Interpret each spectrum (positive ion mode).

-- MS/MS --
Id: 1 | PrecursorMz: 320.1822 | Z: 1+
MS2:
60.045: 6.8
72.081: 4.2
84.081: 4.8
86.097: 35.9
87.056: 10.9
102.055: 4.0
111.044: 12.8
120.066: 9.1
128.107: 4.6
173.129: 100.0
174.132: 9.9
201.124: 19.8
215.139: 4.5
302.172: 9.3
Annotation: Ion C13H26N3O6+, likely [M+H]+ of C13H25N3O6; structure open. Estimated probability 0.98. RT = 34 s.
Peaks: 60.045: C2H6NO+ | 72.081: C4H10N+ | 84.081: C5H10N+ | 86.097: C5H12N+ | 87.056: C3H7N2O+ | 102.055: C4H8NO2+ | 111.044: C6H7O2+ | 120.066: C4H10NO3+ | 128.107: C7H14NO+ | 173.129: C8H17N2O2+ | 201.124: C9H17N2O3+ | 215.139: C10H19N2O3+ | 302.172: C13H24N3O5+ (loss of H2O)
Possible structures for C13H25N3O6 [M+H]+ (probability): Ser-Leu-Thr, CC(C)CC(NC(=O)C(N)CO)C(=O)NC(C(=O)O)C(C)O (0.30) | Ser-Ile-Thr, CCC(C)C(NC(=O)C(N)CO)C(=O)NC(C(=O)O)C(C)O (0.12) | not listed (0.58)

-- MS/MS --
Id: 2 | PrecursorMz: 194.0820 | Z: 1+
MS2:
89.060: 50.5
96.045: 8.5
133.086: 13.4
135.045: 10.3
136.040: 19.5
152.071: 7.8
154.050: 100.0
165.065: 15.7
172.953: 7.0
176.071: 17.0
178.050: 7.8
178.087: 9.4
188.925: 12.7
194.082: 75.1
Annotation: Composition C10H12NO3+; not identified further. Estimated probability 0.99. RT = 35 s.
Peaks: 89.060: C4H9O2+ | 96.045: C5H6NO+ (loss of C5H6O2) | 135.045: C8H7O2+ (loss of C2H5NO) | 136.040: C7H6NO2+ (loss of C3H6O) | 152.071: C8H10NO2+ (loss of C2H2O) | 154.050: C7H8NO3+ (loss of C3H4) | 176.071: C10H10NO2+ (loss of H2O) | 178.050: C9H8NO3+ (loss of CH4) | 194.082: C10H12NO3+ (precursor)

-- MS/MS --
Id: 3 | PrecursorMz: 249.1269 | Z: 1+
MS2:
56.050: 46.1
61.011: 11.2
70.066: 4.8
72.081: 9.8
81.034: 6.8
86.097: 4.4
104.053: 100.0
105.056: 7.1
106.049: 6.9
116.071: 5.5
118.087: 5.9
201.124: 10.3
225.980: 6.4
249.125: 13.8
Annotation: [M+H]+ of C10H20N2O3S. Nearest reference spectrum met-val, CSCCC(N)C(=O)NC(C(=O)O)C(C)C; the fit is partial, so an isomer is as likely. Belongs to Organic acids and derivatives / Carboxylic acids and derivatives. RT = 38 s.
Peaks: 56.050: C3H6N+ | 61.011: C2H5S+ | 70.066: C4H8N+ | 72.081: C4H10N+ | 86.097: C5H12N+ | 104.053: C4H10NS+ | 116.071: C5H10NO2+ | 118.087: C5H12NO2+ | 201.124: C9H17N2O3+ (loss of CH4S) | 249.125: C10H21N2O3S+ (precursor)

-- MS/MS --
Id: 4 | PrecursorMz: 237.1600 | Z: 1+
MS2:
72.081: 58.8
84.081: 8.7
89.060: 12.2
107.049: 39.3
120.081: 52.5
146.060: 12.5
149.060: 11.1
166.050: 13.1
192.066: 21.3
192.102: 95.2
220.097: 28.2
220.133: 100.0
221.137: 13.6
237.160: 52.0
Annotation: Ion C13H21N2O2+, likely [M+H]+ of C13H20N2O2; structure open. Estimated probability 0.94. RT = 41 s.
Peaks: 72.081: C4H10N+ | 84.081: C5H10N+ | 107.049: C7H7O+ | 120.081: C8H10N+ | 149.060: C9H9O2+ (loss of C4H12N2) | 192.102: C11H14NO2+ (loss of C2H7N) | 220.133: C13H18NO2+ (loss of NH3) | 237.160: C13H21N2O2+ (precursor)
Possible structures for C13H20N2O2 [M+H]+ (probability): N-(4-aminobutyl)-3-(4-hydroxyphenyl)propanimidic acid, NCCCCNC(=O)CCc1ccc(O)cc1 (0.47) | N-(4-aminobutyl)-3-(2-hydroxyphenyl)propanamide, NCCCCNC(=O)CCc1ccccc1O (0.12) | not listed (0.41)

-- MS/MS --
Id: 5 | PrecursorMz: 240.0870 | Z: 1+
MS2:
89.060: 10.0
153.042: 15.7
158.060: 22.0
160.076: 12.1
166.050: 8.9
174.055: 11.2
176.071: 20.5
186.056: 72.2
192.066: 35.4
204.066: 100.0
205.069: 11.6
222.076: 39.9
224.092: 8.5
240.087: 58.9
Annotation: Level 3: related to the [M+H]+ ion of a known compound, O=C(O)c1cccc(O)c1NCC(O)CO, with +C (+12.0000 Da). Likely C11H13NO5, observed as [M+H]+. The scaffold is a hypothesis. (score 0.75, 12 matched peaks). RT = 42 s.
Peaks: 158.060: C10H8NO+ (loss of CH6O4) | 160.076: C10H10NO+ (loss of CH4O4) | 166.050: C8H8NO3+ (loss of C3H6O2) | 174.055: C10H8NO2+ (loss of CH6O3) | 176.071: C10H10NO2+ (loss of CH2O2 + H2O) | 186.056: C11H8NO2+ (loss of 3 H2O) | 192.066: C10H10NO3+ (loss of CH4O2) | 204.066: C11H10NO3+ (loss of 2 H2O) | 222.076: C11H12NO4+ (loss of H2O) | 240.087: C11H14NO5+ (precursor)

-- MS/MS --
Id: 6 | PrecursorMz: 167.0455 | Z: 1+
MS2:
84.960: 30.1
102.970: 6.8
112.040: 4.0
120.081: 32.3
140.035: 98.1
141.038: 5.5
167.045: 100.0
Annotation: Ion C7H7N2O3+, likely [M+H]+ of C7H6N2O3; structure open. Class: Pyridines and derivatives. Estimated probability 0.97. RT = 48 s.
Peaks: 112.040: C5H6NO2+ (loss of C2HNO) | 140.035: C6H6NO3+ (loss of HCN) | 167.045: C7H7N2O3+ (precursor)
Possible structures for C7H6N2O3 [M+H]+ (probability): 6-carbamoylpyridine-2-carboxylic acid, NC(=O)c1cccc(C(=O)O)n1 (0.12) | 2-carbamoylpyridine-4-carboxylic acid, NC(=O)c1cc(C(=O)O)ccn1 (0.08) | not listed (0.80)

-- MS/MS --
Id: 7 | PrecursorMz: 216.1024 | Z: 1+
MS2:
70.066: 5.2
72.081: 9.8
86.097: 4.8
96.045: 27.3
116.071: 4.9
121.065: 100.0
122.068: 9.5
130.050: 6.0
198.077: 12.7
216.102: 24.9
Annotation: Composition C13H14NO2+; not identified further. Estimated probability 1.00. RT = 50 s.
Peaks: 70.066: C4H8N+ | 96.045: C5H6NO+ | 116.071: C5H10NO2+ | 121.065: C8H9O+ (loss of C5H5NO) | 216.102: C13H14NO2+ (precursor)

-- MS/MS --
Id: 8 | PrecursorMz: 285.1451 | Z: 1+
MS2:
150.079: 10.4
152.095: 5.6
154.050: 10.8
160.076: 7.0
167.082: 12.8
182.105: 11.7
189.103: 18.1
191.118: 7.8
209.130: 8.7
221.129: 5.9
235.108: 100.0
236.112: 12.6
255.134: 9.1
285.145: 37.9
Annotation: Ion C13H21N2O5+, likely [M+H]+ of C13H20N2O5; structure open. Estimated probability 0.95. RT = 58 s.
Peaks: 150.079: C8H10N2O+• | 154.050: C7H8NO3+ | 160.076: C10H10NO+ | 167.082: C8H11N2O2+ | 182.105: C9H14N2O2+• | 189.103: C11H13N2O+ (loss of C2H8O4) | 191.118: C11H15N2O+ (loss of C2H6O4) | 209.130: C11H17N2O2+ (loss of C2H4O3) | 221.129: C12H17N2O2+ (loss of CH2O2 + H2O) | 235.108: C12H15N2O3+ (loss of CH6O2) | 255.134: C12H19N2O4+ (loss of CH2O) | 285.145: C13H21N2O5+ (precursor)

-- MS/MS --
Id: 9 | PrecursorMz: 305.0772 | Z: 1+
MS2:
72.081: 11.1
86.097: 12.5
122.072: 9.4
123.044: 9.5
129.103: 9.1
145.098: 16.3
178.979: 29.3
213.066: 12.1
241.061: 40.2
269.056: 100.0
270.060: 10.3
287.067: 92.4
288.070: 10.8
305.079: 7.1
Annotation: Ion C14H13N2O6+, likely [M+H]+ of C14H12N2O6; structure open. Estimated probability 0.95. RT = 59 s.
Peaks: 123.044: C7H7O2+ | 213.066: C12H9N2O2+ (loss of C2H4O4) | 241.061: C13H9N2O3+ (loss of CH2O2 + H2O) | 269.056: C14H9N2O4+ (loss of 2 H2O) | 287.067: C14H11N2O5+ (loss of H2O) | 305.079: C14H13N2O6+ (precursor)
Possible structures for C14H12N2O6 [M+H]+ (probability): O=C(O)C1Cc2cc3c(cc2NC1=O)NC(=O)C(C(=O)O)C3 (0.10) | not listed (0.90)

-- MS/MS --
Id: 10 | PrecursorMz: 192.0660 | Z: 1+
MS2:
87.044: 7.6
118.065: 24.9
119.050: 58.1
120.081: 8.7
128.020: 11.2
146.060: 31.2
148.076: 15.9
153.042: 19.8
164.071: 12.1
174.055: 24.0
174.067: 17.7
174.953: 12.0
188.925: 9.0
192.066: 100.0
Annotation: Composition C10H10NO3+; not identified further. May be an in-source fragment. Estimated probability 0.99. RT = 61 s.
Peaks: 87.044: C4H7O2+ | 118.065: C8H8N+ (loss of C2H2O3) | 119.050: C8H7O+ (loss of C2H3NO2) | 120.081: C8H10N+ (loss of C2O3) | 146.060: C9H8NO+ (loss of CH2O2) | 148.076: C9H10NO+ (loss of CO2) | 153.042: C7H7NO3+• | 164.071: C9H10NO2+ (loss of CO) | 174.055: C10H8NO2+ (loss of H2O) | 192.066: C10H10NO3+ (precursor)

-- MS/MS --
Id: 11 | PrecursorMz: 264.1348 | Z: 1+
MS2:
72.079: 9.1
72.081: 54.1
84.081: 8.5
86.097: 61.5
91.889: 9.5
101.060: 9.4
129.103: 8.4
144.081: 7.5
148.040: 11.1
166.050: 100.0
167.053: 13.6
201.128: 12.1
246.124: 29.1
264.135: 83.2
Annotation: Tentative composition C13H18N3O3+. Estimated probability 0.65. RT = 66 s.
Peaks: 72.081: C4H10N+ | 84.081: C5H10N+ | 86.097: C5H12N+ | 101.060: C5H9O2+ | 129.103: C6H13N2O+ | 144.081: C10H10N+ | 148.040: C8H6NO2+ | 166.050: C8H8NO3+ (loss of C5H10N2) | 246.124: C13H16N3O2+ (loss of H2O) | 264.135: C13H18N3O3+ (precursor)

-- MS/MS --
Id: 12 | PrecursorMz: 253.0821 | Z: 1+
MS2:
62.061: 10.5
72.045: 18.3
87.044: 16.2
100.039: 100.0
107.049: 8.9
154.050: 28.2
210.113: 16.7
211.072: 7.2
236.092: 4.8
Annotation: Ion C11H13N2O5+, likely [M+H]+ of C11H12N2O5; structure open. Estimated probability 0.96. RT = 73 s.
Peaks: 62.061: C2H8NO+ | 72.045: C3H6NO+ | 87.044: C4H7O2+ | 100.039: C4H6NO2+ | 107.049: C7H7O+ | 154.050: C7H8NO3+ (loss of C4H5NO2) | 211.072: C9H11N2O4+ (loss of C2H2O)
Possible structures for C11H12N2O5 [M+H]+ (probability): 5-[(2-acetamidoacetyl)amino]-2-hydroxybenzoic acid, CC(=O)NCC(=O)Nc1ccc(O)c(C(=O)O)c1 (0.25) | 2-[(2-acetamidoacetyl)amino]-5-hydroxybenzoic acid, CC(=O)NCC(=O)Nc1ccc(O)cc1C(=O)O (0.04) | not listed (0.71)

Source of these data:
Species: Homo sapiens
Instrument: Q Exactive
Study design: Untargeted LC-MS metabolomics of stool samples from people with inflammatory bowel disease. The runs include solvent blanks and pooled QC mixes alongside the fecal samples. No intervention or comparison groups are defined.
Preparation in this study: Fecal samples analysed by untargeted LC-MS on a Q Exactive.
Clinical group: inflammatory bowel disease
Material: feces
Project: IBD Stool Samples Metabolomics
